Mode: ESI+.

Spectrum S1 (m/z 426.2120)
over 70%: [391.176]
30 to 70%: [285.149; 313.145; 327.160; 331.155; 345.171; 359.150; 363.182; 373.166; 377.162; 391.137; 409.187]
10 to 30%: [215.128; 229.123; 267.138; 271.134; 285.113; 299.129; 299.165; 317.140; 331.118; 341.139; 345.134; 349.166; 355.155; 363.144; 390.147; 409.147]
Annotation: Ion C21H32NO8+, likely [M+NH4]+ of C21H28O8; structure open. (p = 0.95). It comes off at 6.2 min.
Peaks: 215.128 = C11H19O4+; 229.123 = C15H17O2+; 267.138 = C18H19O2+; 285.149 = C18H21O3+; 299.165 = C19H23O3+; 313.145 = C19H21O4+; 327.160 = C20H23O4+ (loss of CH9NO4); 331.118 = C18H19O6+ (loss of C3H13NO2); 331.155 = C19H23O5+ (loss of C2H9NO3); 341.139 = C20H21O5+ (loss of CH11NO3); 345.134 = C19H21O6+ (loss of C2H11NO2); 345.171 = C20H25O5+ (loss of CH7NO3); 355.155 = C21H23O5+ (loss of H9NO3); 359.150 = C20H23O6+ (loss of CH9NO2); 363.144 = C19H23O7+ (loss of C2H9NO); 373.166 = C21H25O6+ (loss of 2 H2O + NH3); 391.176 = C21H27O7+ (loss of H2O + NH3); 409.187 = C21H29O8+ (loss of NH3)

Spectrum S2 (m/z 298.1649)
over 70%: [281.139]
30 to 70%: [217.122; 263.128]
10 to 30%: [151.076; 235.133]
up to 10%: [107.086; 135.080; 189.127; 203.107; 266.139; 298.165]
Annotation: Ion C15H24NO5+, likely [M+NH4]+ of C15H20O5; structure open. (p = 0.99). It comes off at 6.2 min.
Peaks: 107.086 = C8H11+; 135.080 = C9H11O+; 151.076 = C9H11O2+; 189.127 = C13H17O+; 203.107 = C13H15O2+ (loss of C2H9NO3); 217.122 = C14H17O2+ (loss of CH7NO3); 235.133 = C14H19O3+ (loss of CH5NO2); 263.128 = C15H19O4+ (loss of H2O + NH3); 266.139 = C14H20NO4+ (loss of CH4O); 281.139 = C15H21O5+ (loss of NH3); 298.165 = C15H24NO5+ (precursor)

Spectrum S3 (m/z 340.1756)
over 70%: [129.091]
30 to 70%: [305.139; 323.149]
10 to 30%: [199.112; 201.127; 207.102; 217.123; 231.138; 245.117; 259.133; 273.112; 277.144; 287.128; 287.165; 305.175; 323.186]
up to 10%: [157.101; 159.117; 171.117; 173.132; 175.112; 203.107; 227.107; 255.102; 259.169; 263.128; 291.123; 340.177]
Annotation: Ion C17H26NO6+, likely [M+NH4]+ of C17H22O6; structure open. (p = 0.99). It comes off at 6.2 min.
Peaks: 129.091 = C7H13O2+; 157.101 = C12H13+; 159.117 = C12H15+; 171.117 = C13H15+; 173.132 = C13H17+; 175.112 = C12H15O+; 199.112 = C14H15O+; 201.127 = C14H17O+; 203.107 = C13H15O2+; 207.102 = C12H15O3+; 217.123 = C14H17O2+; 227.107 = C15H15O2+; 231.138 = C15H19O2+; 245.117 = C15H17O3+ (loss of C2H9NO3); 255.102 = C16H15O3+ (loss of CH11NO3); 259.133 = C16H19O3+ (loss of CH7NO3); 263.128 = C15H19O4+ (loss of C2H7NO2); 273.112 = C16H17O4+ (loss of CH9NO2); 277.144 = C16H21O4+ (loss of CH5NO2); 287.128 = C17H19O4+ (loss of 2 H2O + NH3); 291.123 = C16H19O5+ (loss of CH7NO); 305.139 = C17H21O5+ (loss of H2O + NH3); 323.149 = C17H23O6+ (loss of NH3); 340.177 = C17H26NO6+ (precursor)

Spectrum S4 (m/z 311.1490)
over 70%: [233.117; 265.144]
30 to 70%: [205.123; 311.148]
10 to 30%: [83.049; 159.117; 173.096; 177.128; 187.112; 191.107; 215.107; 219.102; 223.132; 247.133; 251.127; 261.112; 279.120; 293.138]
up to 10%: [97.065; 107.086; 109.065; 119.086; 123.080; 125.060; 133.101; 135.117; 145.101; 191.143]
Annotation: Ion C16H23O6+, likely [M+H]+ of C16H22O6; structure open. (p = 0.97). It comes off at 6.2 min.
Peaks: 83.049 = C5H7O+; 97.065 = C6H9O+; 107.086 = C8H11+; 109.065 = C7H9O+; 119.086 = C9H11+; 123.080 = C8H11O+; 125.060 = C7H9O2+; 133.101 = C10H13+; 135.117 = C10H15+; 145.101 = C11H13+; 159.117 = C12H15+; 173.096 = C12H13O+; 177.128 = C12H17O+; 187.112 = C13H15O+; 191.107 = C12H15O2+; 191.143 = C13H19O+; 205.123 = C13H17O2+; 215.107 = C14H15O2+ (loss of C2H8O4); 219.102 = C13H15O3+ (loss of C3H8O3); 223.132 = C13H19O3+ (loss of C3H4O3); 233.117 = C14H17O3+ (loss of C2H6O3); 247.133 = C15H19O3+ (loss of CH2O2 + H2O); 251.127 = C14H19O4+ (loss of C2H4O2); 261.112 = C15H17O4+ (loss of CH6O2); 265.144 = C15H21O4+ (loss of CH2O2); 293.138 = C16H21O5+ (loss of H2O); 311.148 = C16H23O6+ (precursor)

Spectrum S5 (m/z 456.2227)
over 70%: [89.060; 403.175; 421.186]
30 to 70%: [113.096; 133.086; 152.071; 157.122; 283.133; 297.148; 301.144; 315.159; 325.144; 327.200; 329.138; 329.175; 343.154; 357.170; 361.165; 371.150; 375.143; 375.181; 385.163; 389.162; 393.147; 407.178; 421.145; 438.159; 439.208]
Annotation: Ion formula C22H34NO9+; adduct and structure open. (p = 0.99). It comes off at 6.2 min.
Peaks: 89.060 = C4H9O2+; 113.096 = C7H13O+; 133.086 = C6H13O3+; 152.071 = C8H10NO2+; 157.122 = C9H17O2+; 297.148 = C19H21O3+; 315.159 = C19H23O4+; 325.144 = C20H21O4+; 329.138 = C19H21O5+; 329.175 = C20H25O4+; 343.154 = C20H23O5+; 357.170 = C21H25O5+ (loss of CH9NO4); 361.165 = C20H25O6+ (loss of C2H9NO3); 371.150 = C21H23O6+ (loss of CH11NO3); 375.143 = C20H23O7+ (loss of C2H11NO2); 375.181 = C21H27O6+ (loss of CH7NO3); 403.175 = C22H27O7+ (loss of 2 H2O + NH3); 421.186 = C22H29O8+ (loss of H2O + NH3)

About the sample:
Source given for the study: Ocean Environmental Samples
Acquired on: Q Exactive
Method: Q Exactive LC-MS
Dataset: 220420 PlumesBlooms EnvMetabOrbi
Accession: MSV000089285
